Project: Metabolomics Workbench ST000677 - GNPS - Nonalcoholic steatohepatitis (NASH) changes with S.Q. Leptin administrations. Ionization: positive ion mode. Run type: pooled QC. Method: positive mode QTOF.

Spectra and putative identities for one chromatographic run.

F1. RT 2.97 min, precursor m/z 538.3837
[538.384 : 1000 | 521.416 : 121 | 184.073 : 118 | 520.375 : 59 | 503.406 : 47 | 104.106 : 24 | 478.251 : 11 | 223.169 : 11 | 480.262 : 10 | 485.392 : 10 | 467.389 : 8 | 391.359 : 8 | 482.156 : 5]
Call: Fragments: 520.375 C27H55NO6P+, 184.073 C5H15NO4P+, 104.106 C5H14NO+. Level 3: LPC 19:0 | C27H56NO7P | [M+H]+.

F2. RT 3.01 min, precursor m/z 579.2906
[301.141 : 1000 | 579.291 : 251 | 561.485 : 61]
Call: Composition C32H44NaO8+; not identified further. Confidence 0.97.

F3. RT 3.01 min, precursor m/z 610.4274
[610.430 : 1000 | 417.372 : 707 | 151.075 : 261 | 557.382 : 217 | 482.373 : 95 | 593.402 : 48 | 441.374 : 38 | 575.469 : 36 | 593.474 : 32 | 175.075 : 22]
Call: Main product ions: 593.402 C34H57O8+, 557.382 C34H53O6+, 441.374 C30H49O2+, 417.372 C28H49O2+, 151.075 C9H11O2+. Likely formula C34H56O8 ([M+NH4]+, ion C34H60NO8+). Class: Prenol lipids. Confidence 1.00.
Candidates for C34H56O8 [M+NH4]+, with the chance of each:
- Cc1c(OC2OC(C(=O)O)C(O)C(O)C2O)cc2c(c1C)OC(C)(CCCC(C)CCCC(C)CCCC(C)C)CC2 (in silico) (0.19)
- not listed (0.81)

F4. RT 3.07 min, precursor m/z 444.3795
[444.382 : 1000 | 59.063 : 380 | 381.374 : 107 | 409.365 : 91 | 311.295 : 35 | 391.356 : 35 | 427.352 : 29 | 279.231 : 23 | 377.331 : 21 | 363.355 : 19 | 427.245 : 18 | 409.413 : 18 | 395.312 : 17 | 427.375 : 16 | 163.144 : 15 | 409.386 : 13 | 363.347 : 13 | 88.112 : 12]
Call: Unassigned.

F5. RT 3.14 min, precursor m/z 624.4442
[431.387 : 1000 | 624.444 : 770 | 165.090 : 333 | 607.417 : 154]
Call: Main product ions: 607.417 C35H59O8+, 431.387 C29H51O2+, 165.090 C10H13O2+. Likely formula C35H58O8 ([M+NH4]+, ion C35H62NO8+). Confidence 1.00.
Candidates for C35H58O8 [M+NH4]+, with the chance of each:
- Cc1c(C)c2c(c(C)c1OC1OC(C(=O)O)C(O)C(O)C1O)CCC(C)(CCCC(C)CCCC(C)CCCC(C)C)O2 (in silico) (0.23)
- not listed (0.77)

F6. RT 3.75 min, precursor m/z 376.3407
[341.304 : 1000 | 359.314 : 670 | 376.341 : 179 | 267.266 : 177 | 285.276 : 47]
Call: Fragments: 359.314 C21H43O4+, 341.304 C21H41O3+. Likely formula C21H42O4 ([M+NH4]+, ion C21H46NO4+). Confidence 1.00.

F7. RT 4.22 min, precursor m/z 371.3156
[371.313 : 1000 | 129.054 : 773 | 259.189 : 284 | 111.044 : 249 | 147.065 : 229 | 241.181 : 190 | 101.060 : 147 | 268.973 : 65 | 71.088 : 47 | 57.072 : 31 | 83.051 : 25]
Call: Fragments: 259.189 C14H27O4+, 129.054 C6H9O3+, 111.044 C6H7O2+. Neutral formula C22H42O4 ([M+H]+); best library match Di(2-ethylhexyl) adipate, SMILES O=C(CCCCC(=O)OCC(CC)CCCC)OCC(CC)CCCC.

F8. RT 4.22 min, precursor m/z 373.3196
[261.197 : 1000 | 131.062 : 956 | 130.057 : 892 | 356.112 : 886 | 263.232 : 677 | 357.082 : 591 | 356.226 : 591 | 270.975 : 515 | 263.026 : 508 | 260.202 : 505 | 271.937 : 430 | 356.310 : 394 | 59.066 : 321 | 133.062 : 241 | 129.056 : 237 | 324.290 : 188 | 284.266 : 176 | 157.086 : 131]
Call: Unassigned.

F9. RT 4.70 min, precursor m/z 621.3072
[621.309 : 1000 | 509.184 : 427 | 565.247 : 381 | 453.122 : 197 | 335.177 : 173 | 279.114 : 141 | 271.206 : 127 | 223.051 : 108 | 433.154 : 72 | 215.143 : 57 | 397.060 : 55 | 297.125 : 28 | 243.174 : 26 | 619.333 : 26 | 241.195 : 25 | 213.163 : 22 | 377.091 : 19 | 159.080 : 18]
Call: Main product ions: 565.247 C29H43O7P2+, 509.184 C25H35O7P2+, 453.122 C21H27O7P2+, 335.177 C19H28O3P+. Likely formula C33H50O7P2 ([M+H]+, ion C33H51O7P2+). Confidence 0.96.
Candidates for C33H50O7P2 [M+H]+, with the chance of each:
- CC(C)(C)c1ccc(OP2OCC3(CO2)COP(=O)(Oc2ccc(C(C)(C)C)cc2C(C)(C)C)OC3)c(C(C)(C)C)c1 (0.30)
- CC(C)(C)c1ccc(OP2(=O)OCC3(CO2)COP(=O)(c2ccc(C(C)(C)C)cc2C(C)(C)C)OC3)c(C(C)(C)C)c1 (in silico) (0.04)
- not listed (0.66)

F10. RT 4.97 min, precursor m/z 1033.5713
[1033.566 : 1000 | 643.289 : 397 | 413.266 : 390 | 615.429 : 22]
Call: Unknown.

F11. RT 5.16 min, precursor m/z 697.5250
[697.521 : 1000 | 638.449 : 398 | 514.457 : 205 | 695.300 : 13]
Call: Fragments: 638.449 C34H66NNaO6P+, 514.457 C32H61NNaO2+. Lipid SM 32:1;O2 (C37H75N2O6P, [M+Na]+); chains and positions are not fixed. Confidence 0.96.

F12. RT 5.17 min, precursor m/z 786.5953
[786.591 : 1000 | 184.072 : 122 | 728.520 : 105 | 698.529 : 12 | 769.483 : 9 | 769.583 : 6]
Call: Fragment formulas: 728.520 C40H75NO8P+, 698.529 C43H73NO4P+. PC 36:2, C44H84NO8P, [M+H]+; phosphatidylcholine by its class-specific fragments.

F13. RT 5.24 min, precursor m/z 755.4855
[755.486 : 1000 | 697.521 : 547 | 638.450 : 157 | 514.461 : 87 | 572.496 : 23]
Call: No annotation.

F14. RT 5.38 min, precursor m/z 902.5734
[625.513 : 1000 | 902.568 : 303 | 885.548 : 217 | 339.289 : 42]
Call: Assigned ions: 885.548 C47H82O13P+, 339.289 C21H39O3+. Likely formula C47H81O13P ([M+NH4]+, ion C47H85NO13P+). Confidence 1.00.

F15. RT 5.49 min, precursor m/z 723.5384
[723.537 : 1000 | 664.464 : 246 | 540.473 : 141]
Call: Fragment formulas: 664.464 C36H68NNaO6P+, 540.473 C34H63NNaO2+. Likely formula C39H77N2O6P ([M+Na]+, ion C39H77N2NaO6P+). Confidence 0.97.

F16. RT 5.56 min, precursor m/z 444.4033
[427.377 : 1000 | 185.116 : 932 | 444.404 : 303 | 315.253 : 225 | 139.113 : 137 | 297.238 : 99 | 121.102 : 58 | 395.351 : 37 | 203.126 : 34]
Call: Main product ions: 427.377 C26H51O4+, 315.253 C18H35O4+, 185.116 C10H17O3+. Composition C26H54NO4+; not identified further. Class: Fatty Acyls. Confidence 1.00.

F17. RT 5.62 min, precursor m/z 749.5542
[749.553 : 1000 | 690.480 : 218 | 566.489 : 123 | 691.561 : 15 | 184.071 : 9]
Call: Likely formula C41H79N2O6P ([M+Na]+, ion C41H79N2NaO6P+). Confidence 0.99.

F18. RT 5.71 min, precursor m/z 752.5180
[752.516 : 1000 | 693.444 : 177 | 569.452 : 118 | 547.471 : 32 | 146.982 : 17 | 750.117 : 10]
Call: Fragments: 693.444 C37H67NaO8P+, 146.982 C2H5NaO4P+. Likely formula C40H76NO8P ([M+Na]+, ion C40H76NNaO8P+). Class: Glycerophospholipids. Confidence 0.98.

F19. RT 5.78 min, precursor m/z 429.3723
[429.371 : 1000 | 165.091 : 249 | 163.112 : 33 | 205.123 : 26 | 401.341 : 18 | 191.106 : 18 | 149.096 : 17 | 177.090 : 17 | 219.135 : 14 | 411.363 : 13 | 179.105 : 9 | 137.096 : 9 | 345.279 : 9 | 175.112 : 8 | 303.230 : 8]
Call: Assigned ions: 401.341 C27H45O2+, 191.106 C12H15O2+, 177.090 C11H13O2+, 165.091 C10H13O2+, 163.112 C11H15O+, 149.096 C10H13O+. Composition C29H49O2+; not identified further. Class: Prenol lipids. Confidence 0.99.

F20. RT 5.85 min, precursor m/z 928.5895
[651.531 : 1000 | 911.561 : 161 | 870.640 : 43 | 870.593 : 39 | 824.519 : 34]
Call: Fragments are those of a phosphatidylinositol. Mass fits PI 40:6, C49H83O13P, as [M+NH4]+.

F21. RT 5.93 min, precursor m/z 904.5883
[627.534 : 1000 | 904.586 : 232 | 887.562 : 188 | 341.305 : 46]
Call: Assigned ions: 887.562 C47H84O13P+, 627.534 C41H71O4+, 341.305 C21H41O3+. Likely formula C47H83O13P ([M+NH4]+, ion C47H87NO13P+). Class: Glycerophospholipids. Confidence 0.99.

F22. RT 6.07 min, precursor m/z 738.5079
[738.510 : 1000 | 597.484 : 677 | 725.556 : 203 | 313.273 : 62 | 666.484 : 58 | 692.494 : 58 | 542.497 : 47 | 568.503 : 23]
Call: Fragments: 666.484 C38H69NO6P+, 313.273 C19H37O3+. PE 36:5, C41H72NO8P, [M+H]+; phosphatidylethanolamine by its class-specific fragments. Sum composition; the individual chains are not resolved.

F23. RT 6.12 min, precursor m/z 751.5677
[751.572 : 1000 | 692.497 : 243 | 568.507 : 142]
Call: Lipid SM 36:2;O2 (C41H81N2O6P, [M+Na]+); chains and positions are not fixed. Confidence 0.96.

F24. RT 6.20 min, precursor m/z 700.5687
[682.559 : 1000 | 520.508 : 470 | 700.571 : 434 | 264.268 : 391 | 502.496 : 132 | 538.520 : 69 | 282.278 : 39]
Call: Fragment formulas: 682.559 C40H76NO7+, 520.508 C34H66NO2+. hexosylceramide; HexCer 18:1;O2/16:0; C40H77NO8; [M+H]+. Double-bond positions are not determined.

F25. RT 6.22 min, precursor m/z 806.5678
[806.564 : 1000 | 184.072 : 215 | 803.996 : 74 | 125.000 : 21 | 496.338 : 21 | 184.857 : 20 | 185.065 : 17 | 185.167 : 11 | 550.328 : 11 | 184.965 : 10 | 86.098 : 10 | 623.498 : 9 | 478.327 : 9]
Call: Fragment formulas: 623.498 C34H72O7P+, 550.328 C30H49NO6P+, 496.338 C24H51NO7P+, 125.000 C2H6O4P+. Level 3: PC 38:6 | C46H80NO8P | [M+H]+.

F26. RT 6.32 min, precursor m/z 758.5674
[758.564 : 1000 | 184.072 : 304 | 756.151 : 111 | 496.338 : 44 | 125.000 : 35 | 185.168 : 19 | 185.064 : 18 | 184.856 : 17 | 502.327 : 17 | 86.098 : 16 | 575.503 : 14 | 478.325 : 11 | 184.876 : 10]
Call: Fragments: 575.503 C37H67O4+, 502.327 C26H49NO6P+, 496.338 C24H51NO7P+, 184.072 C5H15NO4P+, 125.000 C2H6O4P+. PC 34:2, C42H80NO8P, [M+H]+; phosphatidylcholine by its class-specific fragments. Sum composition; the individual chains are not resolved.

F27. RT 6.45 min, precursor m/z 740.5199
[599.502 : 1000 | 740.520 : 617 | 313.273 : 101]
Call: Composition C41H75NO8P+; not identified further. Class: Glycerophospholipids. Confidence 1.00.

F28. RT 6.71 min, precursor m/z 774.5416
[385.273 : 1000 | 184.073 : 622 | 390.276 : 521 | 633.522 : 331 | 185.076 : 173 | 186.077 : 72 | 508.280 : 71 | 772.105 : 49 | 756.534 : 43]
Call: Assigned ions: 508.280 C27H43NO6P+, 390.276 C20H41NO4P+, 184.073 C5H15NO4P+. Composition C45H77NO7P+; not identified further. Confidence 1.00.

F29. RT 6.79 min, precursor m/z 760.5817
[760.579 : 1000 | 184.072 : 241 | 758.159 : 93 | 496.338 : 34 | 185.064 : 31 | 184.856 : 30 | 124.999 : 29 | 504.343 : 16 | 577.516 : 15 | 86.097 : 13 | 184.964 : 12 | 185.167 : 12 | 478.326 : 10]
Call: Fragments: 496.338 C24H51NO7P+, 184.072 C5H15NO4P+, 124.999 C2H6O4P+. phosphatidylcholine; PC 34:1; C42H82NO8P; [M+H]+.
